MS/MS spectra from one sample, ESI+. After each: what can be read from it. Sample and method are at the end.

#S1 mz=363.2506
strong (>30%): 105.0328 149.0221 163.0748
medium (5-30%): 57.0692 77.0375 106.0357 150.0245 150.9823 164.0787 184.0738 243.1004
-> Likely formula C22H34O4 ([M+H]+, ion C22H35O4+). Likely class: Benzene and substituted derivatives. (p = 0.91). Observed at 643 s.
Peaks:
- 163.0748 C10H11O2+
- 149.0221 C8H5O3+
- 105.0328 C7H5O+
- 77.0375 C6H5+
- 57.0692 C4H9+

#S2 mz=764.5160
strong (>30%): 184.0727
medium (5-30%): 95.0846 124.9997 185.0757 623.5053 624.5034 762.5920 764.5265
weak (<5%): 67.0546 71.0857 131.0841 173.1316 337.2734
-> The ion is C43H75NO8P+. Likely class: Glycerophospholipids. (p = 0.99). Observed at 747 s.
Peaks:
- 764.5265 precursor
- 184.0727 C5H15NO4P+
- 131.0841 C10H11+
- 124.9997 C2H6O4P+
- 95.0846 C7H11+
- 71.0857 C5H11+

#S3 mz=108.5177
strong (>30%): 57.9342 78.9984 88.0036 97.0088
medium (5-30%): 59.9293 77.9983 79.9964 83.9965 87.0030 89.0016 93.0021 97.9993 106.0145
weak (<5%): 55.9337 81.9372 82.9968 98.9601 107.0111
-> Unassigned. Observed at 518 s.

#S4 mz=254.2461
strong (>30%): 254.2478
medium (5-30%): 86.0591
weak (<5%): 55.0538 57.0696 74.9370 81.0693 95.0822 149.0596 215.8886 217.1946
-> The ion is C16H32NO+. (p = 0.94). Observed at 564 s.
Peaks:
- 254.2478 precursor
- 86.0591 C4H8NO+ (loss of C12H24)
- 81.0693 C6H9+ (loss of C10H23NO)
- 57.0696 C4H9+ (loss of C12H23NO)
- 55.0538 C4H7+ (loss of C12H25NO)

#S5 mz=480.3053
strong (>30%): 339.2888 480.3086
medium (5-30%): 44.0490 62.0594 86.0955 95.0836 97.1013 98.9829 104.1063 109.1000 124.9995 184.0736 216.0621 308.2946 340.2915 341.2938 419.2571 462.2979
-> The ion is C23H47NO7P+. (p = 0.99). Observed at 531 s.
Peaks:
- 480.3086 precursor
- 462.2979 C23H45NO6P+ (loss of H2O)
- 339.2888 C21H39O3+ (loss of C2H8NO4P)
- 308.2946 C20H38NO+ (loss of C3H9O6P)
- 216.0621 C5H15NO6P+
- 184.0736 C12H10NO+
- 124.9995 C2H6O4P+
- 109.1000 C8H13+
- 104.1063 C5H14NO+
- 98.9829 H4O4P+
- 97.1013 C7H13+
- 86.0955 C5H12N+
- 62.0594 C2H8NO+
- 44.0490 C2H6N+

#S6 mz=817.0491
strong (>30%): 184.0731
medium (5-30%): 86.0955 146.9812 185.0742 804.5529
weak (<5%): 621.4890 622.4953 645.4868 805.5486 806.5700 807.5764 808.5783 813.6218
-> No confident match or formula. Observed at 756 s.

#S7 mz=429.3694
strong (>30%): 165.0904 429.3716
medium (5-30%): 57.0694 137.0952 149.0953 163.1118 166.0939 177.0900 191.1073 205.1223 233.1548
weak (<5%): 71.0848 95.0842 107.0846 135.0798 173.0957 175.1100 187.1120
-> The ion is C29H49O2+. Likely class: Prenol lipids. (p = 0.98). Observed at 717 s.
Peaks:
- 429.3716 precursor
- 205.1223 C13H17O2+
- 177.0900 C11H13O2+
- 175.1100 C12H15O+
- 173.0957 C12H13O+
- 165.0904 C10H13O2+
- 163.1118 C11H15O+
- 149.0953 C10H13O+
- 137.0952 C9H13O+
- 135.0798 C9H11O+
- 107.0846 C8H11+
- 95.0842 C7H11+
- 71.0848 C5H11+
- 57.0694 C4H9+
Chance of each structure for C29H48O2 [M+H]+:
- Cc1c(C)c2c(c(C)c1O)CCC(C)(C=CCC(C)CCCC(C)CCCC(C)C)O2 26%
- not listed 74%

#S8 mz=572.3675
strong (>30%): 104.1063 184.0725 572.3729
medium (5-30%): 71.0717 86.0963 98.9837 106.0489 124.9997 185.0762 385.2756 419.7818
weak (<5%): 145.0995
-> lysophosphatidylcholine; LPC 22:4; C30H54NO7P; [M+H]+. Observed at 537 s.
Peaks:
- 572.3729 precursor
- 184.0725 C5H15NO4P+
- 145.0995 C11H13+
- 124.9997 C2H6O4P+
- 106.0489 C3H8NO3+
- 104.1063 C5H14NO+
- 98.9837 H4O4P+
- 86.0963 C5H12N+

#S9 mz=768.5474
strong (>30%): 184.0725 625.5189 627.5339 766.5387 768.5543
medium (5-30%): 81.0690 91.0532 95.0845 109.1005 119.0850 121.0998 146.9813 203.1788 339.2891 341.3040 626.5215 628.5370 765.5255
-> The ion is C43H79NO8P+. (p = 0.98). Observed at 873 s.
Peaks:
- 768.5543 precursor
- 627.5339 C41H71O4+ (loss of C2H8NO4P)
- 626.5215 C37H73NO4P+ (loss of C6H6O4)
- 625.5189 C41H69O4+ (loss of C2H10NO4P)
- 341.3040 C21H41O3+
- 339.2891 C21H39O3+
- 203.1788 C15H23+
- 184.0725 C5H15NO4P+
- 121.0998 C9H13+
- 119.0850 C9H11+
- 109.1005 C8H13+
- 95.0845 C7H11+
- 91.0532 C7H7+
- 81.0690 C6H9+

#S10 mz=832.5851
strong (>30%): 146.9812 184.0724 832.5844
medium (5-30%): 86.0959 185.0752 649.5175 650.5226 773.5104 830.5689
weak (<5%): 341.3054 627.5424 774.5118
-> Unknown. Observed at 663 s.

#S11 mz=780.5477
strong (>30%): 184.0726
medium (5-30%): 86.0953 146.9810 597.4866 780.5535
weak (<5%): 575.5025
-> Likely formula C44H78NO8P ([M+H]+, ion C44H79NO8P+). Likely class: Glycerophospholipids. (p = 0.96). Observed at 869 s.
Peaks:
- 780.5535 precursor
- 597.4866 C39H65O4+ (loss of C5H14NO4P)
- 184.0726 C5H15NO4P+
- 86.0953 C5H12N+

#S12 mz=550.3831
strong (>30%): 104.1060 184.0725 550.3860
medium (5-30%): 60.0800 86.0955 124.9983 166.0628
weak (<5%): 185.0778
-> LPC 20:1, C28H56NO7P, [M+H]+; lysophosphatidylcholine by its class-specific fragments. Double-bond position and branching are not determined. Observed at 575 s.
Peaks:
- 550.3860 precursor
- 184.0725 C5H15NO4P+
- 166.0628 C5H13NO3P+
- 124.9983 C2H6O4P+
- 104.1060 C5H14NO+
- 86.0955 C5H12N+
- 60.0800 C3H10N+

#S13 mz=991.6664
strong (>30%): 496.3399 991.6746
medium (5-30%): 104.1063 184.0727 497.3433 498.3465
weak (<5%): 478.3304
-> The ion is C48H101N2O14P2+. (p = 0.98). Observed at 521 s.
Peaks:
- 991.6746 precursor
- 478.3304 C31H44NO3+
- 184.0727 C5H15NO4P+
- 104.1063 C5H14NO+

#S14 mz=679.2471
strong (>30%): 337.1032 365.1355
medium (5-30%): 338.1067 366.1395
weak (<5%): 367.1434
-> Unknown. Observed at 834 s.

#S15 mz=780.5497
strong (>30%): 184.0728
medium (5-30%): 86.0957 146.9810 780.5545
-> Likely formula C44H78NO8P ([M+H]+, ion C44H79NO8P+). (p = 0.98). Observed at 654 s.
Peaks:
- 780.5545 precursor
- 184.0728 C5H15NO4P+
- 86.0957 C5H12N+

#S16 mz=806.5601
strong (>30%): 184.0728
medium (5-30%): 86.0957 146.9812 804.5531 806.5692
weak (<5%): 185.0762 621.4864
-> Likely formula C46H80NO8P ([M+H]+, ion C46H81NO8P+). (p = 0.94). Observed at 872 s.
Peaks:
- 806.5692 precursor
- 184.0728 C5H15NO4P+
- 86.0957 C5H12N+

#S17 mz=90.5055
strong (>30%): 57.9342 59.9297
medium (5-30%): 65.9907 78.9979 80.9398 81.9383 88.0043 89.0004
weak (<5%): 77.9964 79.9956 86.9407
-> Unknown. Observed at 513 s.

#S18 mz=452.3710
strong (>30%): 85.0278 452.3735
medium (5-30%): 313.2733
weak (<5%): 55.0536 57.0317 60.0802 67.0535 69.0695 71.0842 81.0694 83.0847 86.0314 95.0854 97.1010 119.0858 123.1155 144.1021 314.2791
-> The ion is C27H50NO4+. (p = 1.00). Observed at 513 s.
Peaks:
- 452.3735 precursor
- 313.2733 C19H37O3+ (loss of C8H13NO)
- 144.1021 C7H14NO2+
- 123.1155 C9H15+
- 97.1010 C7H13+
- 95.0854 C7H11+
- 85.0278 C4H5O2+
- 81.0694 C6H9+
- 69.0695 C5H9+
- 67.0535 C5H7+
- 60.0802 C3H10N+
- 55.0536 C4H7+

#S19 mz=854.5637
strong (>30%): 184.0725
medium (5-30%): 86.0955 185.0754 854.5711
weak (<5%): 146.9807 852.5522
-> [M+H]+ of PC 42:10, C50H80NO8P. (p = 0.96). Observed at 700 s.
Peaks:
- 854.5711 precursor
- 184.0725 C5H15NO4P+
- 86.0955 C5H12N+

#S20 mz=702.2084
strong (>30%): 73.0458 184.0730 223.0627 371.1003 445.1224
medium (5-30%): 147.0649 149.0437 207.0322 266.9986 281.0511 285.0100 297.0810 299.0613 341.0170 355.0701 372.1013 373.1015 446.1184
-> Not annotated. Observed at 681 s.

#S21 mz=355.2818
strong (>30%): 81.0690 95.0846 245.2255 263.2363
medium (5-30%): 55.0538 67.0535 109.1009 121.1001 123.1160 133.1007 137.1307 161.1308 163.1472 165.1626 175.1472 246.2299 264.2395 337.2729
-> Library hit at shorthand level: MG 18:2 | C21H38O4 | [M+H]+. Observed at 583 s.
Peaks:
- 337.2729 C21H37O3+ (loss of H2O)
- 263.2363 C18H31O+ (loss of C3H8O3)
- 245.2255 C18H29+ (loss of C3H10O4)
- 175.1472 C13H19+ (loss of C8H20O4)
- 165.1626 C12H21+ (loss of C9H18O4)
- 163.1472 C12H19+ (loss of C9H20O4)
- 161.1308 C12H17+ (loss of C9H22O4)
- 137.1307 C10H17+
- 133.1007 C10H13+
- 123.1160 C9H15+
- 121.1001 C9H13+
- 109.1009 C8H13+
- 95.0846 C7H11+
- 81.0690 C6H9+

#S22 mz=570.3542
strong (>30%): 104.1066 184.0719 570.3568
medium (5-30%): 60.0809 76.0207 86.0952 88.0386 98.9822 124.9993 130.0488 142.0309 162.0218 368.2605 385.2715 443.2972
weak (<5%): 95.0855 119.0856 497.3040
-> lysophosphatidylcholine; LPC 22:5; C30H52NO7P; [M+H]+. Observed at 525 s.
Peaks:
- 570.3568 precursor
- 184.0719 C5H15NO4P+
- 130.0488 C5H8NO3+
- 124.9993 C2H6O4P+
- 119.0856 C9H11+
- 104.1066 C5H14NO+
- 95.0855 C7H11+
- 88.0386 C3H6NO2+
- 86.0952 C5H12N+
- 60.0809 C3H10N+

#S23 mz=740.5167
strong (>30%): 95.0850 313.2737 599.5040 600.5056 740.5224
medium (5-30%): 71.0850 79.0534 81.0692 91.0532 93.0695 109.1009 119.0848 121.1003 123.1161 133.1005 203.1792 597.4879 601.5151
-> The ion is C41H75NO8P+. Likely class: Glycerophospholipids. (p = 1.00). Observed at 877 s.
Peaks:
- 740.5224 precursor
- 601.5151 C39H69O4+ (loss of C2H6NO4P)
- 597.4879 C39H65O4+ (loss of C2H10NO4P)
- 313.2737 C19H37O3+
- 203.1792 C15H23+
- 133.1005 C10H13+
- 123.1161 C9H15+
- 121.1003 C9H13+
- 119.0848 C9H11+
- 109.1009 C8H13+
- 95.0850 C7H11+
- 93.0695 C7H9+
- 91.0532 C7H7+
- 81.0692 C6H9+
- 79.0534 C6H7+
- 71.0850 C5H11+

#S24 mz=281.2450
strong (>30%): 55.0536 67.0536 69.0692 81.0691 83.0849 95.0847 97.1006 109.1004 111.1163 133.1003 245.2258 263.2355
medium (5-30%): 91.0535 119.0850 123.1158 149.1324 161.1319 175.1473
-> The ion is C18H33O2+. (p = 1.00). Observed at 607 s.
Peaks:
- 263.2355 C18H31O+ (loss of H2O)
- 245.2258 C18H29+ (loss of 2 H2O)
- 149.1324 C11H17+ (loss of C7H16O2)
- 133.1003 C10H13+ (loss of C8H20O2)
- 123.1158 C9H15+ (loss of C9H18O2)
- 119.0850 C9H11+ (loss of C9H22O2)
- 111.1163 C8H15+ (loss of C10H18O2)
- 109.1004 C8H13+ (loss of C10H20O2)
- 97.1006 C7H13+ (loss of C11H20O2)
- 95.0847 C7H11+ (loss of C11H22O2)
- 91.0535 C7H7+ (loss of C11H26O2)
- 83.0849 C6H11+ (loss of C12H22O2)
- 81.0691 C6H9+
- 69.0692 C5H9+
- 67.0536 C5H7+
- 55.0536 C4H7+

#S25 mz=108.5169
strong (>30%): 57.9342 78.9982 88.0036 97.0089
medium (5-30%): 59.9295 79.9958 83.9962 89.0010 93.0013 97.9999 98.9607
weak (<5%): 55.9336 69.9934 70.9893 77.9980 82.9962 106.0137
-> No annotation. Observed at 563 s.

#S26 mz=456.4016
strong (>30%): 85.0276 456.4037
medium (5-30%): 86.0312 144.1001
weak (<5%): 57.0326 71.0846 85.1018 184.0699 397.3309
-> Fragments are those of a acylcarnitine. Mass fits CAR 20:0, C27H53NO4, as [M+H]+. Observed at 559 s.
Peaks:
- 456.4037 precursor
- 397.3309 C24H45O4+ (loss of C3H9N)
- 144.1001 C7H14NO2+
- 85.0276 C4H5O2+

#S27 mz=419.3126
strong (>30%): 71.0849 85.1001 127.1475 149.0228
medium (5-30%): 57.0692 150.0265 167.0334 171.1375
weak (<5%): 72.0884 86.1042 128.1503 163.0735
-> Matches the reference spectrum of Bis(3,5,5-trimethylhexyl) phthalate. Formula C26H42O4, ion [M+H]+, structure CC(CCOC(=O)c1ccccc1C(=O)OCCC(C)CC(C)(C)C)CC(C)(C)C. Stereochemistry is not determined. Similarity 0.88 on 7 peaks. Observed at 683 s.
Peaks:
- 167.0334 C8H7O4+
- 149.0228 C8H5O3+
- 127.1475 C9H19+
- 85.1001 C6H13+
- 71.0849 C5H11+
- 57.0692 C4H9+

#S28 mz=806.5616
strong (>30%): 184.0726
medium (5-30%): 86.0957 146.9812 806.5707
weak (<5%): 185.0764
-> Likely formula C46H80NO8P ([M+H]+, ion C46H81NO8P+). (p = 0.94). Observed at 642 s.
Peaks:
- 806.5707 precursor
- 184.0726 C5H15NO4P+
- 86.0957 C5H12N+

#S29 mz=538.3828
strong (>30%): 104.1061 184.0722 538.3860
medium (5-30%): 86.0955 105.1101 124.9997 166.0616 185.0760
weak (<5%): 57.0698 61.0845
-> Lipid: LPC 19:0 (C27H56NO7P, [M+H]+). The spectrum gives chain length, not branching or attachment site. Observed at 592 s.
Peaks:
- 538.3860 precursor
- 184.0722 C5H15NO4P+
- 166.0616 C5H13NO3P+
- 124.9997 C2H6O4P+
- 104.1061 C5H14NO+
- 86.0955 C5H12N+

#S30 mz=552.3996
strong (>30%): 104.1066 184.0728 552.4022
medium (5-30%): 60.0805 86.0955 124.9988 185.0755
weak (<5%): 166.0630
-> Fragments are those of a lysophosphatidylcholine. Mass fits LPC 20:0, C28H58NO7P, as [M+H]+. Observed at 613 s.
Peaks:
- 552.4022 precursor
- 184.0728 C5H15NO4P+
- 124.9988 C2H6O4P+
- 104.1066 C5H14NO+
- 86.0955 C5H12N+
- 60.0805 C3H10N+

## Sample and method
Sample origin: Mus musculus
Acquired on: impact II
Preparation in this study: 10 mg tissue extracted with acetonitrile:methanol:water 2:2:1, dried, resuspended in acetonitrile-water 1:1; RP C18 UHPLC (BEH C18) on Bruker Impact II QTOF, positive mode.
Method: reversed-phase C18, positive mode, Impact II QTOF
Material: liver
Study: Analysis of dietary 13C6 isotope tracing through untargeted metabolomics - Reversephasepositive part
